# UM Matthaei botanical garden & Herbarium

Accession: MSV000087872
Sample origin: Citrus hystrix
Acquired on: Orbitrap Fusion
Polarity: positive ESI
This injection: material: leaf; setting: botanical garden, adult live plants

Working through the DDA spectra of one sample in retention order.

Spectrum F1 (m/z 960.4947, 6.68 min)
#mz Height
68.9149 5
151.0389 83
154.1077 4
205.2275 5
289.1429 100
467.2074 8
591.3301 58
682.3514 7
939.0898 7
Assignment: No annotation.

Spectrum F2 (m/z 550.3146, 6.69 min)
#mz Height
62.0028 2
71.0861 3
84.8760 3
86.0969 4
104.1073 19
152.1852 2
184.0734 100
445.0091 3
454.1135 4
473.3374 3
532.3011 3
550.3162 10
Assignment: Composition C26H49NO9P+; not identified further. Class: Glycerophospholipids. Confidence 0.93.
Peak formulas, by exact mass: 104.1073 C5H14NO+; 184.0734 C5H15NO4P+; 550.3162 C26H49NO9P+ (precursor)

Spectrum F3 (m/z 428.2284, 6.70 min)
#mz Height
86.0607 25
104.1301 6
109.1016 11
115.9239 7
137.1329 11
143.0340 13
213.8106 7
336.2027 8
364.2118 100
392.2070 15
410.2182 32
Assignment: Best ion formula, uncertain: C21H34NO8+. Confidence 0.57.
Peak formulas, by exact mass: 86.0607 C4H8NO+; 109.1016 C8H13+; 137.1329 C10H17+; 143.0340 C6H7O4+; 336.2027 C15H30NO7+ (C6H4O lost); 364.2118 C20H30NO5+ (CH2O2 + H2O lost); 392.2070 C21H30NO6+ (2 H2O lost); 410.2182 C21H32NO7+ (H2O lost)

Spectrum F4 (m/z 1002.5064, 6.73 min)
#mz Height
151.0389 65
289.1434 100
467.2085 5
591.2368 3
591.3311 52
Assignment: Not annotated.

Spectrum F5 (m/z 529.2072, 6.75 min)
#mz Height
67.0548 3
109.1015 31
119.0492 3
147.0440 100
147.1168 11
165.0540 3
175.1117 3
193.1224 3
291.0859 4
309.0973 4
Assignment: Best ion formula, uncertain: C28H33O10+. Confidence 0.77.
Peak formulas, by exact mass: 109.1015 C8H13+; 147.0440 C9H7O2+; 147.1168 C11H15+

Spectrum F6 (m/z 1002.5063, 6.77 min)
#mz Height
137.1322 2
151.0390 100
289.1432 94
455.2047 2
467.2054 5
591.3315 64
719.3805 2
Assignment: No confident match or formula.

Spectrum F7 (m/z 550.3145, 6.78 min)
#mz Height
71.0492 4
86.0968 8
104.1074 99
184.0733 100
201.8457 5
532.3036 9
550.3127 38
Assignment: Composition C26H49NO9P+; not identified further. Confidence 0.93.
Peak formulas, by exact mass: 86.0968 C5H12N+; 104.1074 C5H14NO+; 184.0733 C5H15NO4P+; 532.3036 C26H47NO8P+ (H2O lost); 550.3127 C26H49NO9P+ (precursor)

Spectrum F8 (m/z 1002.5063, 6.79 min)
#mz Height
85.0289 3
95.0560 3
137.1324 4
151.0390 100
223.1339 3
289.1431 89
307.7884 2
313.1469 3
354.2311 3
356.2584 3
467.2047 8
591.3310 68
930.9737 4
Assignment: Not annotated.

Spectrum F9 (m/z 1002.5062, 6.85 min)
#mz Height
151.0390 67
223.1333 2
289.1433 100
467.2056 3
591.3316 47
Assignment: No annotation.

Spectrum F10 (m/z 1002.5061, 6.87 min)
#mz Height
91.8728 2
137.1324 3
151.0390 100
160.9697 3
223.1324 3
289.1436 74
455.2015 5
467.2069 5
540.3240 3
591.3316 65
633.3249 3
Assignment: Not annotated.

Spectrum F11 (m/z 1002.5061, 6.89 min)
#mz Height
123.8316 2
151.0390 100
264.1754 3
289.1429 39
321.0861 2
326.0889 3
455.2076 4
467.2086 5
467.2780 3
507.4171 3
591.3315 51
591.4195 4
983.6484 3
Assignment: No confident match or formula.

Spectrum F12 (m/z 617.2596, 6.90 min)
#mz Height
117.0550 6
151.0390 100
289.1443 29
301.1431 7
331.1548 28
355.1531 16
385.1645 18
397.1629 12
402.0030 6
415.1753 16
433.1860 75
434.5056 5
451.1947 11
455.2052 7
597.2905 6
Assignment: Ion C32H41O12+, likely [M+H]+ of C32H40O12; structure open. Confidence 0.91.
Peak formulas, by exact mass: 117.0550 C5H9O3+; 151.0390 C8H7O3+; 289.1443 C17H21O4+; 301.1431 C18H21O4+; 331.1548 C19H23O5+; 355.1531 C21H23O5+; 385.1645 C22H25O6+; 415.1753 C23H27O7+; 433.1860 C23H29O8+; 455.2052 C26H31O7+

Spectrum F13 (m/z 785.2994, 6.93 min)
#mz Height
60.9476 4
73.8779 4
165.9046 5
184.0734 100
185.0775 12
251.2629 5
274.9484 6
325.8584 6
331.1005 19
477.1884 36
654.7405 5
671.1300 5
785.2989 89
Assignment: Not annotated.

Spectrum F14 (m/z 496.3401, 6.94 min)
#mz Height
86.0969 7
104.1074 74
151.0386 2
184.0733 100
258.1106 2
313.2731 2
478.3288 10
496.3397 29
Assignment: Level 3: LPC 16:0 | C24H50NO7P | [M+H]+. Branching and the place of the chain on the backbone are not determined.
Peak formulas, by exact mass: 86.0969 C5H12N+; 104.1074 C5H14NO+; 184.0733 C5H15NO4P+; 478.3288 C24H49NO6P+ (H2O lost); 496.3397 C24H51NO7P+ (precursor)

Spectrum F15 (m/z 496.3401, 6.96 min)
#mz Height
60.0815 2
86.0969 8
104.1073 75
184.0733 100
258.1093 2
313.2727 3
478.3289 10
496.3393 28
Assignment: Fragments are those of a lysophosphatidylcholine. Mass fits LPC 16:0, C24H50NO7P, as [M+H]+. Branching and the place of the chain on the backbone are not determined.
Peak formulas, by exact mass: 86.0969 C5H12N+; 104.1073 C5H14NO+; 184.0733 C5H15NO4P+; 478.3289 C24H49NO6P+ (H2O lost); 496.3393 C24H51NO7P+ (precursor)

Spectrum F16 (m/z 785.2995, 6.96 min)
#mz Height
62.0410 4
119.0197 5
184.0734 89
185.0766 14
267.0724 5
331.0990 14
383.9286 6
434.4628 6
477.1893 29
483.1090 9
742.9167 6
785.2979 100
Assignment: Unknown.

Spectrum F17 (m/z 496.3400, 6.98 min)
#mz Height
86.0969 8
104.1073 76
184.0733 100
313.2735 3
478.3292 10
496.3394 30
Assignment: Lipid: LPC 16:0 (C24H50NO7P, [M+H]+).
Peak formulas, by exact mass: 86.0969 C5H12N+; 104.1073 C5H14NO+; 184.0733 C5H15NO4P+; 478.3292 C24H49NO6P+ (H2O lost); 496.3394 C24H51NO7P+ (precursor)

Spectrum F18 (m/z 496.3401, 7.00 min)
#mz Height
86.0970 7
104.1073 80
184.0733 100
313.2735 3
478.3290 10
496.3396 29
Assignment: Lipid: LPC 16:0 (C24H50NO7P, [M+H]+). Branching and the place of the chain on the backbone are not determined.
Peak formulas, by exact mass: 86.0970 C5H12N+; 104.1073 C5H14NO+; 184.0733 C5H15NO4P+; 478.3290 C24H49NO6P+ (H2O lost); 496.3396 C24H51NO7P+ (precursor)

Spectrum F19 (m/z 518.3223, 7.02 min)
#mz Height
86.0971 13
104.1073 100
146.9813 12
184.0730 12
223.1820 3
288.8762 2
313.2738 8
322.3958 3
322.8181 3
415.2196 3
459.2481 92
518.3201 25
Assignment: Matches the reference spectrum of LPC 16:0: C24H50NO7P, ion [M+Na]+. Branching and the place of the chain on the backbone are not determined. Belongs to lysophosphatidylcholine.
Peak formulas, by exact mass: 86.0971 C5H12N+; 104.1073 C5H14NO+; 146.9813 C2H5NaO4P+; 313.2738 C19H37O3+; 459.2481 C21H41NaO7P+ (C3H9N lost); 518.3201 C24H50NNaO7P+ (precursor)

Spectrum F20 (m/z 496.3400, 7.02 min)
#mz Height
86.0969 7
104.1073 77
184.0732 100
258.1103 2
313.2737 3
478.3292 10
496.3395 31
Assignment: Fragments are those of a lysophosphatidylcholine. Mass fits LPC 16:0, C24H50NO7P, as [M+H]+.
Peak formulas, by exact mass: 86.0969 C5H12N+; 104.1073 C5H14NO+; 184.0732 C5H15NO4P+; 478.3292 C24H49NO6P+ (H2O lost); 496.3395 C24H51NO7P+ (precursor)

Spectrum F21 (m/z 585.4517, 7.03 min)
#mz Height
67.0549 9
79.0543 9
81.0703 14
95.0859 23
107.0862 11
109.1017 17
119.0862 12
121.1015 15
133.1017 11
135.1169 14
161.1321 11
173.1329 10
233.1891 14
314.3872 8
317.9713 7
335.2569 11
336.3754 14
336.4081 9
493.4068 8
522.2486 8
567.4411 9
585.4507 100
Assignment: Composition C37H61O5+; not identified further. Confidence 0.93.
Peak formulas, by exact mass: 67.0549 C5H7+; 79.0543 C6H7+; 81.0703 C6H9+; 95.0859 C7H11+; 107.0862 C8H11+; 109.1017 C8H13+; 119.0862 C9H11+; 121.1015 C9H13+; 133.1017 C10H13+; 135.1169 C10H15+; 161.1321 C12H17+; 173.1329 C13H17+; 567.4411 C37H59O4+ (H2O lost); 585.4507 C37H61O5+ (precursor)

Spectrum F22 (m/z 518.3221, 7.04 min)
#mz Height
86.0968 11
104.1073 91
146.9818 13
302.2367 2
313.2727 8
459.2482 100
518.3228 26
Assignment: C24H50NO7P, seen as [M+Na]+: LPC 16:0. Belongs to lysophosphatidylcholine.
Peak formulas, by exact mass: 86.0968 C5H12N+; 104.1073 C5H14NO+; 146.9818 C2H5NaO4P+; 459.2482 C21H41NaO7P+ (C3H9N lost); 518.3228 C24H50NNaO7P+ (precursor)

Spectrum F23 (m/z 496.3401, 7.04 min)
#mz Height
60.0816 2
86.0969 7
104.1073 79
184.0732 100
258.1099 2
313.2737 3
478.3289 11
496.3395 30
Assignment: Level 3: LPC 16:0 | C24H50NO7P | [M+H]+. Branching and the place of the chain on the backbone are not determined.
Peak formulas, by exact mass: 86.0969 C5H12N+; 104.1073 C5H14NO+; 184.0732 C5H15NO4P+; 478.3289 C24H49NO6P+ (H2O lost); 496.3395 C24H51NO7P+ (precursor)

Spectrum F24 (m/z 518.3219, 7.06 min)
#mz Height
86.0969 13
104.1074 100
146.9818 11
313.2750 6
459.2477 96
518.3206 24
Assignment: Lipid LPC 16:0 (C24H50NO7P, [M+Na]+), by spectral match.
Peak formulas, by exact mass: 86.0969 C5H12N+; 104.1074 C5H14NO+; 146.9818 C2H5NaO4P+; 313.2750 C19H37O3+; 459.2477 C21H41NaO7P+ (C3H9N lost); 518.3206 C24H50NNaO7P+ (precursor)

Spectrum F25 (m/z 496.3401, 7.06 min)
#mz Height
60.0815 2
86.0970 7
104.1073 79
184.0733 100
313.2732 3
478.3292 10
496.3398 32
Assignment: Level 3: LPC 16:0 | C24H50NO7P | [M+H]+.
Peak formulas, by exact mass: 86.0970 C5H12N+; 104.1073 C5H14NO+; 184.0733 C5H15NO4P+; 478.3292 C24H49NO6P+ (H2O lost); 496.3398 C24H51NO7P+ (precursor)
